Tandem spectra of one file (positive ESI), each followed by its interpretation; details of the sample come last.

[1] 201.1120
Strong: [67.055 [C5H7+]	81.071 [C6H9+]	95.086 [C7H11+]	109.102 [C8H13+ loss of C2H4O4]	119.086 [C9H11+ loss of CH6O4]	137.096 [C9H13O+ loss of CH2O2 + H2O]	147.081 [C10H11O+ loss of 3 H2O]	155.107 [C9H15O2+ loss of CH2O2]	165.091 [C10H13O2+ loss of 2 H2O]]
Weak: [93.071 [C7H9+]	111.045	121.102 [C9H13+ loss of CH4O4]	125.060	183.102 [C10H15O3+ loss of H2O]]
ID: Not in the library, but it fragments like Azelaic acid (O=C(O)CCCCCCCC(=O)O) offset by +12.0000 = +C. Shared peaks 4, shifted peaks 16. Formula C10H16O4, [M+H]+. Treat the relationship as a lead only. Observed at 609 s.

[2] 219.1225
Strong: [95.086 [C7H11+]	109.102 [C8H13+]	119.086 [C9H11+]	137.096 [C9H13O+ loss of CH6O4]	147.081 [C10H11O+ loss of H8O4]	155.107 [C9H15O2+ loss of CH2O2 + H2O]	165.091 [C10H13O2+ loss of 3 H2O]	183.102 [C10H15O3+ loss of 2 H2O]]
Weak: [67.055 [C5H7+]	81.071 [C6H9+]	111.045 [C6H7O2+]	121.102 [C9H13+ loss of CH6O5]	125.060 [C7H9O2+ loss of C3H10O3]	201.112 [C10H17O4+ loss of H2O]]
ID: C10H19O5+; most likely C10H18O5 as [M+H]+. No structure assigned. (p = 1.00). Observed at 608 s.

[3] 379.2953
Strong: [72.082 [C4H10N+]	89.108 [C4H13N2+]	344.259 [C22H34NO2+ loss of H2O + NH3]	361.285 [C22H37N2O2+ loss of H2O]]
Weak: [93.070 [C7H9+]	98.061 [C5H8NO+]	107.086 [C8H11+]	115.087	121.102 [C9H13+]	149.133 [C11H17+]	227.180	255.175	290.212	326.249 [C22H32NO+ loss of 2 H2O + NH3]]
ID: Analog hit: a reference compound | CC(CCC(=O)NCCCCN)C1CCC2C3C(O)CC4CC(O)CCC4(C)C3CCC12C | [M+H]+ | delta -84.0939 | -C6H12. (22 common, 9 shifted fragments) So [M+H]+ of C22H38N2O3. The link is tentative. Observed at 608 s.

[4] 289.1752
Strong: [72.082 [C4H10N+]	118.087 [C5H12NO2+]	144.102 [C7H14NO2+]]
Weak: [86.097	117.037	169.086 [C9H13O3+]	172.097 [C8H14NO3+]	193.123	211.133 [C12H19O3+ loss of CH6N2O2]]
ID: C13H25N2O5+; most likely C13H24N2O5 as [M+H]+. No structure assigned. Class: Carboxylic acids and derivatives. (p = 0.97). Observed at 607 s.

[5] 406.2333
Strong: [86.097 [C5H12N+]	112.112 [C7H14N+]	127.087 [C6H11N2O+]	169.134 [C9H17N2O+]	213.160 [C11H21N2O2+]]
Weak: [84.045	84.081 [C5H10N+]	100.076 [C5H10NO+]	101.071	126.128 [C8H16N+]	166.086	197.129 [C10H17N2O2+]	241.155	279.171 [C15H23N2O3+]]
ID: C21H32N3O5+; most likely C21H31N3O5 as [M+H]+. No structure assigned. (p = 0.96). Observed at 608 s.

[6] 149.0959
Strong: [73.066 [C4H9O+ loss of C6H4]	79.055 [C6H7+ loss of C4H6O]	91.055 [C7H7+ loss of C3H6O]	93.070 [C7H9+ loss of C3H4O]	105.070 [C8H9+ loss of C2H4O]	107.086 [C8H11+ loss of C2H2O]	121.102 [C9H13+ loss of CO]	131.086 [C10H11+ loss of H2O]	149.096 [precursor]]
Weak: [55.019 [C3H3O+ loss of C7H10]	59.050 [C3H7O+ loss of C7H6]	107.050 [C7H7O+ loss of C3H6]	121.065 [C8H9O+ loss of C2H4]	131.049]
ID: Composition C10H13O+; not identified further. (p = 1.00). Observed at 607 s.

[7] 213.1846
Strong: [95.086 [C7H11+]	99.081 [C6H11O+]	107.086 [C8H11+]	111.081 [C7H11O+]	121.101	135.117 [C10H15+ loss of C3H10O2]	177.164 [C13H21+ loss of 2 H2O]	195.175 [C13H23O+ loss of H2O]]
Weak: [81.071 [C6H9+]	93.070 [C7H9+]	109.102 [C8H13+]	125.096 [C8H13O+ loss of C5H12O]	137.133 [C10H17+ loss of C3H8O2]	213.185 [precursor]]
ID: C13H25O2+; most likely C13H24O2 as [M+H]+. No structure assigned. (p = 0.87). Observed at 607 s.

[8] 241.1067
Strong: [81.034 [C5H5O+]	117.070 [C9H9+]	119.086 [C9H11+]	121.065 [C8H9O+]	135.081 [C9H11O+]	149.096 [C10H13O+ loss of C2H4O4]	163.076 [C10H11O2+ loss of C2H6O3]	177.091 [C11H13O2+ loss of CH2O2 + H2O]	195.101	205.086 [C12H13O3+ loss of 2 H2O]]
Weak: [91.055 [C7H7+]	123.081 [C8H11O+]	131.086 [C10H11+]	159.081 [C11H11O+ loss of CH6O4]]
ID: C12H17O5+; most likely C12H16O5 as [M+H]+. No structure assigned. (p = 0.95). Observed at 608 s.

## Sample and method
Organism: Mus musculus
Acquired on: Q-Exactive
Study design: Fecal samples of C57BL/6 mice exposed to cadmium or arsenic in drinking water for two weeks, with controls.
Sample metadata: material: feces; method: nanoLC Q-Exactive positive DDA; strain: C57BL/6; time: 2 weeks exposure; medium: drinking water
Study: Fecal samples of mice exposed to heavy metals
